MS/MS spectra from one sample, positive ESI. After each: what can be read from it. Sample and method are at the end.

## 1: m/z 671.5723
strong (>30%): 303.2296 [C18H32NaO2+] 671.5742 [C45H76NaO2+ precursor]
medium (5-30%): 369.3517 [C27H45+]
weak (<5%): 135.1170 147.1168 [C11H15+] 149.1325 161.1326 [C12H17+] 175.1486
-> [M+Na]+ of CE 18:2, C45H76O2. Eluted at 28.3 min.

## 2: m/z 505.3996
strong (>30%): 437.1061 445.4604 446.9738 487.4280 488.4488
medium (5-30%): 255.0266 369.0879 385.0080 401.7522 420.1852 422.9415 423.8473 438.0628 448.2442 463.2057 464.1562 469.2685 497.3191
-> Unassigned. Eluted at 30.3 min.

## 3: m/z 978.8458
strong (>30%): 95.0853 [C7H11+] 109.1011 [C8H13+] 121.1011 [C9H13+] 135.1168 [C10H15+] 265.2525 [C18H33O+] 339.2894 [C21H39O3+] 575.5035 [C37H67O4+] 603.5342 [C39H71O4+] 679.5660 [C45H75O4+] 707.5975 [C47H79O4+]
medium (5-30%): 93.0696 [C7H9+] 97.1009 [C7H13+] 107.0854 [C8H11+] 119.0854 [C9H11+] 123.1167 [C9H15+] 131.0856 [C10H11+] 145.1013 [C11H13+] 149.1326 [C11H17+]
-> [M+NH4]+ of TG 60:7, C63H108O6 (rule-based lipid annotation). Eluted at 27.8 min.

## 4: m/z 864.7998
strong (>30%): 563.5057 [C36H67O4+] 565.5159 577.5158 579.5275 591.5361 [C38H71O4+]
medium (5-30%): 549.5700 551.5217 593.5681 605.5386 [C38H71NO4+•] 847.7382
weak (<5%): 537.4758 619.5861
-> Level 3: TG 51:1 | C54H102O6 | [M+NH4]+. Only the total of carbons and double bonds is known. Eluted at 28.3 min.

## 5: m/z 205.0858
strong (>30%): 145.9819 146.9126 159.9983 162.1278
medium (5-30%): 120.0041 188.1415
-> Not annotated. Eluted at 29.9 min.

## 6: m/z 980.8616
strong (>30%): 95.0853 [C7H11+] 109.1011 [C8H13+] 121.1012 [C9H13+] 135.1169 [C10H15+] 265.2527 [C18H33O+] 339.2889 [C21H39O3+] 577.5190 [C37H69O4+] 603.5345 [C39H71O4+] 681.5818 [C45H77O4+] 707.5974 [C47H79O4+]
medium (5-30%): 93.0696 [C7H9+] 97.1009 [C7H13+] 123.1167 [C9H15+] 131.0855 [C10H11+] 133.1013 [C10H13+] 149.1325 [C11H17+] 369.3156 [C26H41O+] 709.6132 [C47H81O4+]
-> Level 3: TG 60:6 | C63H110O6 | [M+NH4]+. Eluted at 28.2 min.

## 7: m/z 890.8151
strong (>30%): 591.5250 603.5316 [C39H71O4+]
medium (5-30%): 563.5027 [C36H67O4+] 577.5114 589.5211 [C38H69O4+] 605.5105 617.5278 619.5624 873.7429
weak (<5%): 565.5104 575.4915 593.5330 631.5699
-> Lipid: TG 53:2 (C56H104O6, [M+NH4]+). Eluted at 28.2 min.

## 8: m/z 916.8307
strong (>30%): 603.5346 [C39H71O4+] 617.5502 [C40H73O4+]
medium (5-30%): 95.0853 [C7H11+] 97.1010 [C7H13+] 109.1011 [C8H13+] 121.1012 [C9H13+] 123.1168 [C9H15+] 135.1169 [C10H15+] 265.2526 [C18H33O+] 279.2686 [C19H35O+] 339.2894 [C21H39O3+] 577.5192 [C37H69O4+] 589.5195 [C38H69O4+] 591.5356 [C38H71O4+] 629.5499 [C41H73O4+] 631.5656 [C41H75O4+] 643.5664 [C42H75O4+] 645.5820 [C42H77O4+]
-> Lipid: TG 55:3 (C58H106O6, [M+NH4]+). Eluted at 28.2 min.

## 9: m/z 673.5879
strong (>30%): 305.2451 [C18H34NaO2+] 673.5887 [C45H78NaO2+ precursor]
medium (5-30%): 147.1169 [C11H15+] 161.1324 [C12H17+] 369.3515 [C27H45+]
weak (<5%): 95.0854 109.1012 123.1168 135.1167 [C10H15+] 149.1325 [C11H17+] 175.1482 [C13H19+] 215.1803 243.2101
-> Ion C45H78NaO2+, likely [M+Na]+ of C45H78O2; structure open. Eluted at 28.8 min.

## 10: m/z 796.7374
strong (>30%): 523.4727 [C33H63O4+] 551.5041 [C35H67O4+]
medium (5-30%): 95.0854 [C7H11+] 109.1012 [C8H13+] 211.2058 [C14H27O+] 239.2373 [C16H31O+]
weak (<5%): 97.1010 111.1168 123.1169 [C9H15+] 137.1327 313.2741 495.4414
-> Level 3: TG 46:0 | C49H94O6 | [M+NH4]+. Eluted at 27.5 min.

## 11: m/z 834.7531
strong (>30%): 535.4719 [C34H63O4+] 549.4879 [C35H65O4+] 561.4880 [C36H65O4+] 563.5036 [C36H67O4+] 575.5034 [C37H67O4+]
medium (5-30%): 95.0854 [C7H11+] 97.1010 [C7H13+] 109.1011 [C8H13+] 121.1012 [C9H13+] 123.1168 [C9H15+] 135.1169 [C10H15+] 149.1326 [C11H17+] 237.2213 [C16H29O+] 251.2370 [C17H31O+] 537.4882 [C34H65O4+] 547.4732 [C35H63O4+] 577.5206 [C37H69O4+] 589.5190 [C38H69O4+]
-> [M+NH4]+ of TG 49:2, C52H96O6 (rule-based lipid annotation). Eluted at 27.3 min.

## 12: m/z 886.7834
strong (>30%): 95.0853 [C7H11+] 575.5032 [C37H67O4+] 587.5032 [C38H67O4+] 589.5195 [C38H69O4+] 601.5189 [C39H69O4+] 615.5345 [C40H71O4+]
medium (5-30%): 97.1010 [C7H13+] 109.1011 [C8H13+] 121.1011 [C9H13+] 123.1168 [C9H15+] 135.1169 [C10H15+] 137.1325 [C10H17+] 149.1326 [C11H17+] 237.2214 [C16H29O+] 251.2372 [C17H31O+] 265.2525 [C18H33O+] 339.2893 [C21H39O3+] 561.4882 [C36H65O4+]
-> triacylglycerol; TG 53:4; C56H100O6; [M+NH4]+. Eluted at 27.3 min.

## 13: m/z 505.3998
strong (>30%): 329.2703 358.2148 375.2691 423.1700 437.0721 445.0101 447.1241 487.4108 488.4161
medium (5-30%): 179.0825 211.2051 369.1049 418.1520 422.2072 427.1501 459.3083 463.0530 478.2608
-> No confident match or formula. Eluted at 30.5 min.

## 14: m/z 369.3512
strong (>30%): 369.3518 [C27H45+ precursor]
medium (5-30%): 109.1011 [C8H13+] 135.1170 [C10H15+] 147.1170 [C11H15+] 149.1326 [C11H17+] 161.1326 [C12H17+] 175.1483 [C13H19+] 243.2108 [C18H27+] 259.2421 [C19H31+]
weak (<5%): 95.0854 [C7H11+] 123.1168 [C9H15+] 163.1482 [C12H19+] 189.1640 [C14H21+] 203.1797 [C15H23+] 215.1797 [C16H23+] 233.2264 [C17H29+] 257.2266 [C19H29+] 287.2735 [C21H35+ (loss of C6H10)]
-> Ion formula C27H45+; adduct and structure open. Eluted at 30.5 min.

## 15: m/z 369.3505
strong (>30%): 369.3516 [C27H45+ precursor]
medium (5-30%): 109.1011 [C8H13+] 135.1168 [C10H15+] 147.1169 [C11H15+] 149.1325 [C11H17+] 161.1325 [C12H17+] 175.1481 [C13H19+] 215.1795 [C16H23+] 243.2106 [C18H27+] 259.2421 [C19H31+]
weak (<5%): 95.0853 [C7H11+] 123.1168 [C9H15+] 189.1637 [C14H21+] 203.1795 [C15H23+] 233.2265 [C17H29+] 257.2265 [C19H29+] 273.2574 [C20H33+ (loss of C7H12)] 287.2734 [C21H35+ (loss of C6H10)]
-> Ion formula C27H45+; adduct and structure open. Eluted at 28.8 min.

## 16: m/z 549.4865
strong (>30%): 95.0853 [C7H11+] 109.1011 [C8H13+] 549.4875 [C35H65O4+ precursor]
medium (5-30%): 93.0697 [C7H9+] 97.1010 [C7H13+] 107.0854 [C8H11+] 111.1167 [C8H15+] 121.1012 [C9H13+] 123.1168 [C9H15+] 135.1169 [C10H15+] 137.1326 [C10H17+] 149.1326 [C11H17+] 151.1482 [C11H19+] 211.2057 [C14H27O+] 219.2108 [C16H27+] 237.2215 [C16H29O+] 239.2371 [C16H31O+] 265.2524 [C18H33O+]
-> Ion formula C35H65O4+; adduct and structure open. Eluted at 27.5 min.

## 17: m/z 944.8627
strong (>30%): 95.0853 [C7H11+] 645.5815 [C42H77O4+] 673.6125 [C44H81O4+]
medium (5-30%): 97.1009 [C7H13+] 109.1010 [C8H13+] 121.1012 [C9H13+] 123.1168 [C9H15+] 135.1168 [C10H15+] 265.2528 [C18H33O+] 589.5200 [C38H69O4+] 603.5343 [C39H71O4+] 617.5500 [C40H73O4+] 619.5664 [C40H75O4+] 631.5650 [C41H75O4+] 643.5656 [C42H75O4+] 657.5811 [C43H77O4+] 659.5966 [C43H79O4+] 671.5974 [C44H79O4+]
-> [M+NH4]+ of TG 57:3, C60H110O6 (rule-based lipid annotation). Only the total of carbons and double bonds is known. Eluted at 28.6 min.

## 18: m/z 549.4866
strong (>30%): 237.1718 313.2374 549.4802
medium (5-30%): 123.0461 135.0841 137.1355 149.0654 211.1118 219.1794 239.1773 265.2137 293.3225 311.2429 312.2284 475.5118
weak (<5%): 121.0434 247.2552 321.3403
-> Unknown. Eluted at 27.1 min.

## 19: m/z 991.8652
strong (>30%): 991.8663 [C63H116NaO6+ precursor]
medium (5-30%): 625.5161 687.6284 709.6102
weak (<5%): 95.0854 [C7H11+] 265.2527 [C18H33O+] 575.5032 577.5193 [C37H69O4+] 597.4850 599.5009 603.5345 626.5203 688.6317 710.6136 713.6451 [C47H85O4+] 715.6598 735.6254 [C47H84NaO4+] 737.6415
-> Ion formula probably C63H116NaO6+. Eluted at 29.2 min.

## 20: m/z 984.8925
strong (>30%): 95.0853 [C7H11+] 601.5193 [C39H69O4+] 685.6125 [C45H81O4+] 687.6284 [C45H83O4+] 713.6452 [C47H85O4+]
medium (5-30%): 97.1009 [C7H13+] 109.1010 [C8H13+] 121.1014 [C9H13+] 123.1167 [C9H15+] 135.1170 [C10H15+] 265.2527 [C18H33O+] 573.4869 [C37H65O4+] 575.5026 [C37H67O4+] 577.5175 [C37H69O4+] 603.5334 [C39H71O4+] 659.5955 [C43H79O4+] 683.5982 [C45H79O4+] 711.6299 [C47H83O4+]
-> [M+NH4]+ of TG 60:4, C63H114O6 (rule-based lipid annotation). Eluted at 28.9 min.

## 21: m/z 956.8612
strong (>30%): 603.5347 [C39H71O4+] 657.5818 [C43H77O4+]
medium (5-30%): 95.0854 [C7H11+] 97.1011 [C7H13+] 109.1012 [C8H13+] 121.1012 [C9H13+] 123.1169 [C9H15+] 135.1169 [C10H15+] 149.1327 [C11H17+] 265.2527 [C18H33O+] 575.5040 [C37H67O4+] 577.5192 [C37H69O4+] 601.5184 [C39H69O4+] 629.5508 [C41H73O4+] 631.5662 [C41H75O4+] 659.5977 [C43H79O4+] 683.5976 [C45H79O4+] 685.6129 [C45H81O4+]
-> triacylglycerol; TG 58:4; C61H110O6; [M+NH4]+. Eluted at 28.4 min.

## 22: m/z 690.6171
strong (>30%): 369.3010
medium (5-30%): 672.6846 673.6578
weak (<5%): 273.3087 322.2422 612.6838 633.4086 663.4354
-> Unknown. Eluted at 28.1 min.

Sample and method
Species: Homo sapiens
Acquired on: LTQ Orbitrap Velos
Study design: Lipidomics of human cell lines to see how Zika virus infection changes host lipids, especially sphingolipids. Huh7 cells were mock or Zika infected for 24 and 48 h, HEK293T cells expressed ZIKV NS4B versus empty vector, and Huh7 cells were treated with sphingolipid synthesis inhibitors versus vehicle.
Time: 48 h post infection
Strain: Huh7 cell line
Treatment: Zika virus infection
Method: positive ion mode lipidomics, LC-MS/MS
Material: cultured cells (lipid extract)
Title: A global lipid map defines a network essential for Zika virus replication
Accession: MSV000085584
